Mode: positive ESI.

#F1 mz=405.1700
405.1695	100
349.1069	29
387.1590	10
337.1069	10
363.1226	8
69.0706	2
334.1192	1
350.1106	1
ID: Composition C25H25O5+; not identified further. (p = 1.00). Retention time: 3065 s.
Peak assignments: 405.1695 C25H25O5+ precursor | 387.1590 C25H23O4+ | 363.1226 C22H19O5+ | 349.1069 C21H17O5+ | 337.1069 C20H17O5+ | 69.0706 C5H9+

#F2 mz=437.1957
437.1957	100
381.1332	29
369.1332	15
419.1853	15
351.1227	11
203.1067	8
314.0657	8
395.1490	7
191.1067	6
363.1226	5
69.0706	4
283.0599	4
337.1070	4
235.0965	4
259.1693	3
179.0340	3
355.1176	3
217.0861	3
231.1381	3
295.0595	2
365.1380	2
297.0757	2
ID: C26H29O6+; most likely C26H28O6 as [M+H]+. No structure assigned. (p = 0.90). Retention time: 3077 s.
Peak assignments: 437.1957 C26H29O6+ precursor | 419.1853 C26H27O5+ | 395.1490 C23H23O6+ | 381.1332 C22H21O6+ | 369.1332 C21H21O6+ | 365.1380 C22H21O5+ | 363.1226 C22H19O5+ | 355.1176 C20H19O6+ | 351.1227 C21H19O5+ | 337.1070 C20H17O5+ | 297.0757 C17H13O5+ | 295.0595 C17H11O5+ | 283.0599 C16H11O5+ | 259.1693 C17H23O2+ | 235.0965 C13H15O4+ | 231.1381 C15H19O2+ | 217.0861 C13H13O3+ | 203.1067 C13H15O2+ | 191.1067 C12H15O2+ | 179.0340 C9H7O4+ | 69.0706 C5H9+

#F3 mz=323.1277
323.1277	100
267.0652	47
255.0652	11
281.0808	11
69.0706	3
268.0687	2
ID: Tentative composition C20H19O4+. (p = 0.79). Retention time: 3078 s.
Peak assignments: 323.1277 C20H19O4+ precursor | 281.0808 C17H13O4+ | 267.0652 C16H11O4+ | 255.0652 C15H11O4+ | 69.0706 C5H9+

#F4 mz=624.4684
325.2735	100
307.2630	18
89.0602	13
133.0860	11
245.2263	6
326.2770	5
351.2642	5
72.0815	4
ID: C32H66NO10+; most likely C32H62O10 as [M+NH4]+. No structure assigned. (p = 0.92). Retention time: 3084 s.
Peak assignments: 325.2735 C20H37O3+ | 307.2630 C20H35O2+ | 245.2263 C18H29+ | 133.0860 C6H13O3+ | 89.0602 C4H9O2+

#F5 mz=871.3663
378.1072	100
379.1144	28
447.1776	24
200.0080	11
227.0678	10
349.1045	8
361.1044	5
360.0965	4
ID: Composition C50H56NaO12+; not identified further. (p = 0.98). Retention time: 3085 s.
Chance of each structure for C25H28O6 [2M+Na]+: arugosin A (hydroxy-aldehyde form), CC(C)=CCOc1c(C)cc(O)c(C(=O)c2c(O)ccc(CC=C(C)C)c2O)c1C=O: 18% | arugosin A (lactol form), CC(C)=CCOc1c(C)cc(O)c2c1C(O)Oc1ccc(CC=C(C)C)c(O)c1C2=O: 7% | arugosin B, CC(C)=CCOc1c(C)cc(O)c2c1C(O)Oc1c(CC=C(C)C)ccc(O)c1C2=O: 5% | none of these: 70%
Peak assignments: 378.1072 C20H19NaO6+• | 361.1044 C20H18NaO5+ | 349.1045 C19H18NaO5+ | 227.0678 C12H12NaO3+ | 200.0080 C9H5NaO4+•

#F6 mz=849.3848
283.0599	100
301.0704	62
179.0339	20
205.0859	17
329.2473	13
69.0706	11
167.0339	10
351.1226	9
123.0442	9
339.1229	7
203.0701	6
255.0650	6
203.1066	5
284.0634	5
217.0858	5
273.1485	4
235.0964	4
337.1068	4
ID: Composition C50H57O12+; not identified further. This ion alone may not settle the call. (p = 0.95). Retention time: 3089 s.
Peak assignments: 351.1226 C21H19O5+ | 339.1229 C20H19O5+ | 337.1068 C20H17O5+ | 329.2473 C22H33O2+ | 301.0704 C16H13O6+ | 283.0599 C16H11O5+ | 273.1485 C17H21O3+ | 255.0650 C15H11O4+ | 235.0964 C13H15O4+ | 217.0858 C13H13O3+ | 205.0859 C12H13O3+ | 203.1066 C13H15O2+ | 203.0701 C12H11O3+ | 179.0339 C9H7O4+ | 167.0339 C8H7O4+ | 123.0442 C7H7O2+ | 69.0706 C5H9+

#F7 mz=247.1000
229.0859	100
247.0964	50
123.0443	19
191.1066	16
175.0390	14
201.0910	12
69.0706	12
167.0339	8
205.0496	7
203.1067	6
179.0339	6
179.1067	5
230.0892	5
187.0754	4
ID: No annotation. Retention time: 3093 s.

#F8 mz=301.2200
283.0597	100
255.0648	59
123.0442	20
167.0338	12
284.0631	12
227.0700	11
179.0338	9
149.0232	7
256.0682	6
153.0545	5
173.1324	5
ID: Not annotated. Retention time: 3093 s.

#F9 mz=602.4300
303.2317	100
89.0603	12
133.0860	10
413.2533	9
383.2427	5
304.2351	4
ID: Unassigned. Retention time: 3095 s.

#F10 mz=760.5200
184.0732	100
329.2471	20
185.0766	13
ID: Not annotated. Retention time: 3107 s.

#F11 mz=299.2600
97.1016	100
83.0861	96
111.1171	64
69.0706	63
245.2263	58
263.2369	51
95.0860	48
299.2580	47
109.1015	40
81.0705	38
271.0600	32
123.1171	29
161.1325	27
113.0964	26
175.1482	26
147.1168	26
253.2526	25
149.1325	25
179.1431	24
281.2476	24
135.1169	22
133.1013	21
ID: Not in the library, but it fragments like FA 18:2 offset by +18.0106 = +H2O. (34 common, 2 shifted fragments) Ion formula C18H35O3+. Reads as water added: a hydrated form, or a less dehydrated ion of the same compound. The formula is firmer than the structure. Retention time: 3108 s.
Peak assignments: 299.2580 C18H35O3+ precursor | 281.2476 C18H33O2+ | 263.2369 C18H31O+ | 245.2263 C18H29+ | 161.1325 C12H17+ | 149.1325 C11H17+ | 147.1168 C11H15+ | 135.1169 C10H15+ | 133.1013 C10H13+ | 123.1171 C9H15+ | 113.0964 C7H13O+ | 111.1171 C8H15+ | 109.1015 C8H13+ | 97.1016 C7H13+ | 95.0860 C7H11+ | 83.0861 C6H11+ | 81.0705 C6H9+ | 69.0706 C5H9+

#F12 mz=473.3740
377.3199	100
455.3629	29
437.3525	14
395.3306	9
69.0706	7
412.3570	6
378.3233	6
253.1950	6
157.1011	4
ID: Composition C29H49N2O3+; not identified further. Likely class: Steroids and steroid derivatives. (p = 0.92). Retention time: 3113 s.
Peak assignments: 455.3629 C29H47N2O2+ | 437.3525 C29H45N2O+ | 412.3570 C28H46NO+ | 395.3306 C28H43O+ | 377.3199 C28H41+ | 253.1950 C19H25+ | 157.1011 C12H13+ | 69.0706 C5H9+

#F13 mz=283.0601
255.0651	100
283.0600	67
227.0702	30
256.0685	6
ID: Composition C16H11O5+; not identified further. (p = 1.00). Retention time: 3119 s.
Peak assignments: 283.0600 C16H11O5+ precursor | 255.0651 C15H11O4+ | 227.0702 C14H11O3+

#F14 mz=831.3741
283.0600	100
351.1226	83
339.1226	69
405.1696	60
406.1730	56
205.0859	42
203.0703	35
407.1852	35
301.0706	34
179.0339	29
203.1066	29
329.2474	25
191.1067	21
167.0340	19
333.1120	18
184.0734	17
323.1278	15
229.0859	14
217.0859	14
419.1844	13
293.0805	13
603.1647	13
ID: Unassigned. Retention time: 3124 s.

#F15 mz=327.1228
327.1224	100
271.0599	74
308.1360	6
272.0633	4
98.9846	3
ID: C19H19O5+; most likely C19H18O5 as [M+H]+. No structure assigned. Likely class: Benzopyrans. (p = 0.90). Retention time: 3136 s.
Peak assignments: 327.1224 C19H19O5+ precursor | 271.0599 C15H11O5+

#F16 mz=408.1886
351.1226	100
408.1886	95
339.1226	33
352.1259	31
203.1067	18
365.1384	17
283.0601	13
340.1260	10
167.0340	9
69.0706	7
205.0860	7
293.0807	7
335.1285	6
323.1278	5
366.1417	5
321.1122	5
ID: Unassigned. Retention time: 3137 s.

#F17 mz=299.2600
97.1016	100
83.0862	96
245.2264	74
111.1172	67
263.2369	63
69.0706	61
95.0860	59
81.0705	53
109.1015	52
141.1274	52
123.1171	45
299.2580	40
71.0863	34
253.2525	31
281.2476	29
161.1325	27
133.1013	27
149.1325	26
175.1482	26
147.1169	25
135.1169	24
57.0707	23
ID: Composition C18H35O3+; not identified further. (p = 1.00). Retention time: 3141 s.
Peak assignments: 299.2580 C18H35O3+ precursor | 281.2476 C18H33O2+ | 263.2369 C18H31O+ | 253.2525 C17H33O+ | 245.2264 C18H29+ | 161.1325 C12H17+ | 149.1325 C11H17+ | 147.1169 C11H15+ | 141.1274 C9H17O+ | 135.1169 C10H15+ | 133.1013 C10H13+ | 123.1171 C9H15+ | 111.1172 C8H15+ | 109.1015 C8H13+ | 97.1016 C7H13+ | 95.0860 C7H11+ | 83.0862 C6H11+ | 81.0705 C6H9+ | 71.0863 C5H11+ | 69.0706 C5H9+ | 57.0707 C4H9+

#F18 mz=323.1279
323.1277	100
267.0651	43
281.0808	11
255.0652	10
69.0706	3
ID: Tentative composition C20H19O4+. (p = 0.79). Retention time: 3143 s.
Peak assignments: 323.1277 C20H19O4+ precursor | 281.0808 C17H13O4+ | 267.0651 C16H11O4+ | 255.0652 C15H11O4+ | 69.0706 C5H9+

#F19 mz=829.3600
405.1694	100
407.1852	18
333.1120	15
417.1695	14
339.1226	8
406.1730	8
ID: No confident match or formula. Retention time: 3145 s.

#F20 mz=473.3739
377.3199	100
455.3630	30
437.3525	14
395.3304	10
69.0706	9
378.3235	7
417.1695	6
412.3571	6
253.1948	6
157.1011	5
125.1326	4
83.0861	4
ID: Composition C29H49N2O3+; not identified further. Likely class: Steroids and steroid derivatives. (p = 0.92). Retention time: 3145 s.
Peak assignments: 455.3630 C29H47N2O2+ | 437.3525 C29H45N2O+ | 412.3571 C28H46NO+ | 395.3304 C28H43O+ | 377.3199 C28H41+ | 253.1948 C19H25+ | 157.1011 C12H13+ | 125.1326 C9H17+ | 83.0861 C6H11+ | 69.0706 C5H9+

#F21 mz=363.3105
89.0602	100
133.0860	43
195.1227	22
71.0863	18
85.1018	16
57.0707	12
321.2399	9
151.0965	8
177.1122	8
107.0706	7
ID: Level 3: C20H42O5 | [M+H]+ | 3,6,9,12-Tetraoxatetracosan-1-ol or isomer | CCCCCCCCCCCCOCCOCCOCCOCCO The spectrum does not place double bonds or branches. Retention time: 3167 s.
Peak assignments: 195.1227 C8H19O5+ | 151.0965 C6H15O4+ | 107.0706 C4H11O3+ | 85.1018 C6H13+ | 71.0863 C5H11+ | 57.0707 C4H9+

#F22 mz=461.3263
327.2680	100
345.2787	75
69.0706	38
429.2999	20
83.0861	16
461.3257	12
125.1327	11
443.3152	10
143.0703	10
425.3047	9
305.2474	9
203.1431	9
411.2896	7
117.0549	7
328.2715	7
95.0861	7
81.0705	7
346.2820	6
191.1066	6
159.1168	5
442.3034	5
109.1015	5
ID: Composition C28H45O5+; not identified further. (p = 0.97). Retention time: 3179 s.
Peak assignments: 461.3257 C28H45O5+ precursor | 443.3152 C28H43O4+ | 429.2999 C27H41O4+ | 425.3047 C28H41O3+ | 411.2896 C27H39O3+ | 345.2787 C23H37O2+ | 327.2680 C23H35O+ | 305.2474 C20H33O2+ | 203.1431 C14H19O+ | 191.1066 C12H15O2+ | 159.1168 C12H15+ | 143.0703 C7H11O3+ | 125.1327 C9H17+ | 117.0549 C5H9O3+ | 109.1015 C8H13+ | 95.0861 C7H11+ | 83.0861 C6H11+ | 81.0705 C6H9+ | 69.0706 C5H9+

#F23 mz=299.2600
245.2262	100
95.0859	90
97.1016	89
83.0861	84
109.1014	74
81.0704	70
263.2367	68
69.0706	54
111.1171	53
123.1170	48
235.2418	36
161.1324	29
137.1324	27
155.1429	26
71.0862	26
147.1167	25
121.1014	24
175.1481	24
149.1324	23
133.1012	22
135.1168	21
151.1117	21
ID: Composition C18H35O3+; not identified further. (p = 1.00). Retention time: 3206 s.
Peak assignments: 263.2367 C18H31O+ | 245.2262 C18H29+ | 235.2418 C17H31+ | 161.1324 C12H17+ | 155.1429 C10H19O+ | 151.1117 C10H15O+ | 149.1324 C11H17+ | 147.1167 C11H15+ | 137.1324 C10H17+ | 135.1168 C10H15+ | 133.1012 C10H13+ | 123.1170 C9H15+ | 121.1014 C9H13+ | 111.1171 C8H15+ | 109.1014 C8H13+ | 97.1016 C7H13+ | 95.0859 C7H11+ | 83.0861 C6H11+ | 81.0704 C6H9+ | 71.0862 C5H11+ | 69.0706 C5H9+

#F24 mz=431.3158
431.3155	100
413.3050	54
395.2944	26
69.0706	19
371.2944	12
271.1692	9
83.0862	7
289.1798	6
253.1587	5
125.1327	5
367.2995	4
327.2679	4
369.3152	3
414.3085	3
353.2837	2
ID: Composition C27H43O4+; not identified further. (p = 1.00). Retention time: 3215 s.
Peak assignments: 431.3155 C27H43O4+ precursor | 413.3050 C27H41O3+ | 395.2944 C27H39O2+ | 371.2944 C25H39O2+ | 369.3152 C26H41O+ | 367.2995 C26H39O+ | 353.2837 C25H37O+ | 327.2679 C23H35O+ | 289.1798 C18H25O3+ | 271.1692 C18H23O2+ | 125.1327 C9H17+ | 83.0862 C6H11+ | 69.0706 C5H9+

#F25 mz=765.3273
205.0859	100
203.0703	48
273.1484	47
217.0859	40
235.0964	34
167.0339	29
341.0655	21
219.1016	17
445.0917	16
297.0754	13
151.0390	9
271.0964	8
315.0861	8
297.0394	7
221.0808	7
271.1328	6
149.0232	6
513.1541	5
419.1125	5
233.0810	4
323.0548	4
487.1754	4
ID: No confident match or formula. Retention time: 3229 s.

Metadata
Sample origin: Aspergillus nidulans
Mass spectrometer: Q Exactive
Preparation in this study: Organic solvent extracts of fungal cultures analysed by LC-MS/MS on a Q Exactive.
Extract: organic solvent extract
Strain: FGSC A4
Genotype: wild type
Data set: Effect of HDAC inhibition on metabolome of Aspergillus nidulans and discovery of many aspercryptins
